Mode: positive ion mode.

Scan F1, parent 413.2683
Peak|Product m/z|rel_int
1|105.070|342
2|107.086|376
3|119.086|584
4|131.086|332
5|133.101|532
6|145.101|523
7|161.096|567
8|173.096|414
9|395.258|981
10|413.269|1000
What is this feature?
The ion is C26H37O4+. Eluted at 3.4 min.
Fragment ions: m/z 413.269 C26H37O4+ precursor | m/z 395.258 C26H35O3+ | m/z 173.096 C12H13O+ | m/z 161.096 C11H13O+ | m/z 145.101 C11H13+ | m/z 131.086 C10H11+ | m/z 119.086 C9H11+ | m/z 107.086 C8H11+ | m/z 105.070 C8H9+

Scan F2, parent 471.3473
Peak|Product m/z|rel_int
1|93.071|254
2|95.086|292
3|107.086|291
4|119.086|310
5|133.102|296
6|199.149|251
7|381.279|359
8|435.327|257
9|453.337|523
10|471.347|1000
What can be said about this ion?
The ion is C30H47O4+. Eluted at 3.4 min.
Fragment ions: m/z 471.347 C30H47O4+ precursor | m/z 453.337 C30H45O3+ | m/z 435.327 C30H43O2+ | m/z 381.279 C26H37O2+ | m/z 199.149 C15H19+ | m/z 119.086 C9H11+ | m/z 107.086 C8H11+ | m/z 95.086 C7H11+ | m/z 93.071 C7H9+

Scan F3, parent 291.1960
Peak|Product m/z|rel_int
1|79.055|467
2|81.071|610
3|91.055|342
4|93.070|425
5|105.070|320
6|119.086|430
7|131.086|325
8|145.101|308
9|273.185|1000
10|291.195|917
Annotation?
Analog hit: FA 18:2;O3 | [M+H-2H2O]+ | delta -2.0157 | -H2. Ion formula C18H27O3+. The formula is firmer than the structure. Eluted at 3.4 min.
Fragment ions: m/z 291.195 C18H27O3+ precursor | m/z 273.185 C18H25O2+ | m/z 145.101 C11H13+ | m/z 131.086 C10H11+ | m/z 119.086 C9H11+ | m/z 105.070 C8H9+ | m/z 93.070 C7H9+ | m/z 91.055 C7H7+ | m/z 81.071 C6H9+ | m/z 79.055 C6H7+

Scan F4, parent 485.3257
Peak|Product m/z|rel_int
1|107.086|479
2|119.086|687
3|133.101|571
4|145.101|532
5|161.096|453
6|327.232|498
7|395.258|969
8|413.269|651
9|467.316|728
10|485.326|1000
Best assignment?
The ion is C30H45O5+. Eluted at 3.4 min.
Fragment ions: m/z 485.326 C30H45O5+ precursor | m/z 467.316 C30H43O4+ | m/z 413.269 C26H37O4+ | m/z 395.258 C26H35O3+ | m/z 327.232 C22H31O2+ | m/z 161.096 C11H13O+ | m/z 145.101 C11H13+ | m/z 119.086 C9H11+ | m/z 107.086 C8H11+

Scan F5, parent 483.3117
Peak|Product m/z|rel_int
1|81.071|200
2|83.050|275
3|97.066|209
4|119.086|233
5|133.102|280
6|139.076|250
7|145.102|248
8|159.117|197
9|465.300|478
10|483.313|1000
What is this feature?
The ion is C30H43O5+. Eluted at 3.4 min.
Fragment ions: m/z 483.313 C30H43O5+ precursor | m/z 465.300 C30H41O4+ | m/z 159.117 C12H15+ | m/z 145.102 C11H13+ | m/z 139.076 C8H11O2+ | m/z 119.086 C9H11+ | m/z 97.066 C6H9O+ | m/z 83.050 C5H7O+ | m/z 81.071 C6H9+

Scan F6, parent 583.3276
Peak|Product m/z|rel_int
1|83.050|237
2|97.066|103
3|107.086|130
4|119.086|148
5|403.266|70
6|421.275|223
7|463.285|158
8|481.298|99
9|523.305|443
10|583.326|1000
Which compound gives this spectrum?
The ion is C34H47O8+. Eluted at 3.4 min.
Fragment ions: m/z 583.326 C34H47O8+ precursor | m/z 523.305 C32H43O6+ | m/z 481.298 C30H41O5+ | m/z 463.285 C30H39O4+ | m/z 421.275 C28H37O3+ | m/z 403.266 C28H35O2+ | m/z 119.086 C9H11+ | m/z 107.086 C8H11+ | m/z 97.066 C6H9O+ | m/z 83.050 C5H7O+

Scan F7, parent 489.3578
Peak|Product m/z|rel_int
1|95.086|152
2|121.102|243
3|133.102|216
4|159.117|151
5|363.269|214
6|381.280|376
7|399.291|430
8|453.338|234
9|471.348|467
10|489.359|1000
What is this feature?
The ion is C30H49O5+. Eluted at 3.5 min.
Fragment ions: m/z 489.359 C30H49O5+ precursor | m/z 471.348 C30H47O4+ | m/z 453.338 C30H45O3+ | m/z 399.291 C26H39O3+ | m/z 159.117 C12H15+ | m/z 121.102 C9H13+ | m/z 95.086 C7H11+

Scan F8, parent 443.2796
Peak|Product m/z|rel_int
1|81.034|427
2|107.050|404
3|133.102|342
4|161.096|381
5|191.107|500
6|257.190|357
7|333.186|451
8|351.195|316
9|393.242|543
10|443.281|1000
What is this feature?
The ion is C27H39O5+. Eluted at 3.4 min.
Fragment ions: m/z 443.281 C27H39O5+ precursor | m/z 393.242 C26H33O3+ | m/z 257.190 C18H25O+ | m/z 191.107 C12H15O2+ | m/z 161.096 C11H13O+ | m/z 107.050 C7H7O+ | m/z 81.034 C5H5O+

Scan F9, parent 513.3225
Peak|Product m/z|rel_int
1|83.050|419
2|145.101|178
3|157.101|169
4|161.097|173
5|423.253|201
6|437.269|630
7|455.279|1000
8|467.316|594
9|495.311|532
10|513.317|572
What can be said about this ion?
Unknown. Eluted at 3.4 min.

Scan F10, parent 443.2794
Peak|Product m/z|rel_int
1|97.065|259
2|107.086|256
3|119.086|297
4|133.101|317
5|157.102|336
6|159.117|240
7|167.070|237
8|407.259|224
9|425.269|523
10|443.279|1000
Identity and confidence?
The ion is C27H39O5+. Eluted at 3.3 min.
Fragment ions: m/z 443.279 C27H39O5+ precursor | m/z 425.269 C27H37O4+ | m/z 407.259 C27H35O3+ | m/z 167.070 C9H11O3+ | m/z 159.117 C12H15+ | m/z 157.102 C12H13+ | m/z 119.086 C9H11+ | m/z 107.086 C8H11+ | m/z 97.065 C6H9O+

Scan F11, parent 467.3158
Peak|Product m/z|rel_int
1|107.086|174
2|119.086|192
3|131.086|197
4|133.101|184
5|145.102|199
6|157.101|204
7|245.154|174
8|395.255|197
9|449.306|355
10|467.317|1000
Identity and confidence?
The ion is C30H43O4+. Eluted at 3.5 min.
Fragment ions: m/z 467.317 C30H43O4+ precursor | m/z 449.306 C30H41O3+ | m/z 245.154 C16H21O2+ | m/z 157.101 C12H13+ | m/z 145.102 C11H13+ | m/z 131.086 C10H11+ | m/z 119.086 C9H11+ | m/z 107.086 C8H11+

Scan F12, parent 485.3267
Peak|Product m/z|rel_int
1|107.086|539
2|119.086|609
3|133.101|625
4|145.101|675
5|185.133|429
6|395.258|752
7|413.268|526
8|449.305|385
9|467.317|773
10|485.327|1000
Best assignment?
The ion is C30H45O5+. Eluted at 3.5 min.
Fragment ions: m/z 485.327 C30H45O5+ precursor | m/z 467.317 C30H43O4+ | m/z 449.305 C30H41O3+ | m/z 395.258 C26H35O3+ | m/z 185.133 C14H17+ | m/z 145.101 C11H13+ | m/z 119.086 C9H11+ | m/z 107.086 C8H11+

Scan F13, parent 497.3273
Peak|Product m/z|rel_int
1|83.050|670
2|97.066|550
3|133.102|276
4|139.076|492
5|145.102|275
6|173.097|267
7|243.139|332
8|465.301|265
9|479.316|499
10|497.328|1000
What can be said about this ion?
The ion is C31H45O5+. Eluted at 3.4 min.
Fragment ions: m/z 497.328 C31H45O5+ precursor | m/z 479.316 C31H43O4+ | m/z 465.301 C30H41O4+ | m/z 243.139 C16H19O2+ | m/z 173.097 C12H13O+ | m/z 145.102 C11H13+ | m/z 139.076 C8H11O2+ | m/z 97.066 C6H9O+ | m/z 83.050 C5H7O+

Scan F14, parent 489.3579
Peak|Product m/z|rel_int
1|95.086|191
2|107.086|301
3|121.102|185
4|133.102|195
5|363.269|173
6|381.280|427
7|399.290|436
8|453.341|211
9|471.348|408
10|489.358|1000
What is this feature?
The ion is C30H49O5+. Eluted at 3.4 min.
Fragment ions: m/z 489.358 C30H49O5+ precursor | m/z 471.348 C30H47O4+ | m/z 399.290 C26H39O3+ | m/z 121.102 C9H13+ | m/z 107.086 C8H11+ | m/z 95.086 C7H11+

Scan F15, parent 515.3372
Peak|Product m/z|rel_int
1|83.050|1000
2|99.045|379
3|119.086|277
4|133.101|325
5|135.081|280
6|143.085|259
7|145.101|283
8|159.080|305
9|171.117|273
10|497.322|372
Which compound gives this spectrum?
The ion is C31H47O6+. Eluted at 3.4 min.
Fragment ions: m/z 171.117 C13H15+ | m/z 159.080 C11H11O+ | m/z 145.101 C11H13+ | m/z 143.085 C11H11+ | m/z 135.081 C9H11O+ | m/z 119.086 C9H11+ | m/z 99.045 C5H7O2+ | m/z 83.050 C5H7O+

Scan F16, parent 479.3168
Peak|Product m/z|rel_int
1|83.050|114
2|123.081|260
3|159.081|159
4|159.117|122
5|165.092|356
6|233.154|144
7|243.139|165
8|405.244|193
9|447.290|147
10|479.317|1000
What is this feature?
Best ion formula, uncertain: C31H43O4+. Eluted at 3.4 min.
Fragment ions: m/z 479.317 C31H43O4+ precursor | m/z 447.290 C30H39O3+ | m/z 405.244 C27H33O3+ | m/z 243.139 C16H19O2+ | m/z 233.154 C15H21O2+ | m/z 165.092 C10H13O2+ | m/z 159.117 C12H15+ | m/z 159.081 C11H11O+ | m/z 123.081 C8H11O+ | m/z 83.050 C5H7O+

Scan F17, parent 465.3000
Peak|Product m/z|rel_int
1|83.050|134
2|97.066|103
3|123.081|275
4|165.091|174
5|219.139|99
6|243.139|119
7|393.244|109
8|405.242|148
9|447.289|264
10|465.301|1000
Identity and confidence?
The ion is C30H41O4+. Eluted at 3.4 min.
Fragment ions: m/z 465.301 C30H41O4+ precursor | m/z 447.289 C30H39O3+ | m/z 393.244 C26H33O3+ | m/z 243.139 C16H19O2+ | m/z 219.139 C14H19O2+ | m/z 165.091 C10H13O2+ | m/z 123.081 C8H11O+ | m/z 97.066 C6H9O+ | m/z 83.050 C5H7O+

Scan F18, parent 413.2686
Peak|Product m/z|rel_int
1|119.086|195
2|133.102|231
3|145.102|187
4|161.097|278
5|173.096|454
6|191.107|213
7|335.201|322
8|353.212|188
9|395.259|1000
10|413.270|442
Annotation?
The ion is C26H37O4+. Eluted at 3.4 min.
Fragment ions: m/z 413.270 C26H37O4+ precursor | m/z 395.259 C26H35O3+ | m/z 353.212 C23H29O3+ | m/z 335.201 C23H27O2+ | m/z 191.107 C12H15O2+ | m/z 173.096 C12H13O+ | m/z 161.097 C11H13O+ | m/z 145.102 C11H13+ | m/z 119.086 C9H11+

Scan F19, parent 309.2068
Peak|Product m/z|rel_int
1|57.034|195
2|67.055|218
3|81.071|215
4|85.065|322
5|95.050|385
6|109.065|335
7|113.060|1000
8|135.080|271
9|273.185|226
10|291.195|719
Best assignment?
The ion is C18H29O4+. Eluted at 3.4 min.
Structure candidates for C18H28O4 [M+H]+, most likely first: 9-L1-PhytoP (LMFA02030005), CCC1=C(C=CC(O)CCCCCCCC(=O)O)CCC1=O, p=0.11 | none of these, p=0.89
Fragment ions: m/z 291.195 C18H27O3+ | m/z 273.185 C18H25O2+ | m/z 135.080 C9H11O+ | m/z 113.060 C6H9O2+ | m/z 109.065 C7H9O+ | m/z 95.050 C6H7O+ | m/z 85.065 C5H9O+ | m/z 81.071 C6H9+ | m/z 67.055 C5H7+ | m/z 57.034 C3H5O+

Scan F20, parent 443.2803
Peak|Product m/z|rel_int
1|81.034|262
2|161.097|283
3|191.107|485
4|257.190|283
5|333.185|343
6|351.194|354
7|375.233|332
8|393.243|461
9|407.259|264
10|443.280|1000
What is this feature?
The ion is C27H39O5+. Eluted at 3.4 min.
Fragment ions: m/z 443.280 C27H39O5+ precursor | m/z 407.259 C27H35O3+ | m/z 393.243 C26H33O3+ | m/z 375.233 C26H31O2+ | m/z 257.190 C18H25O+ | m/z 191.107 C12H15O2+ | m/z 161.097 C11H13O+ | m/z 81.034 C5H5O+

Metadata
Organism: Aglaia simplicifolia
MS platform: Q Exactive
Material: leaves
Extract: ethyl acetate (100%)
Method: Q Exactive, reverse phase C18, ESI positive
Title: sdiv ecometabolomics toydataset
Repository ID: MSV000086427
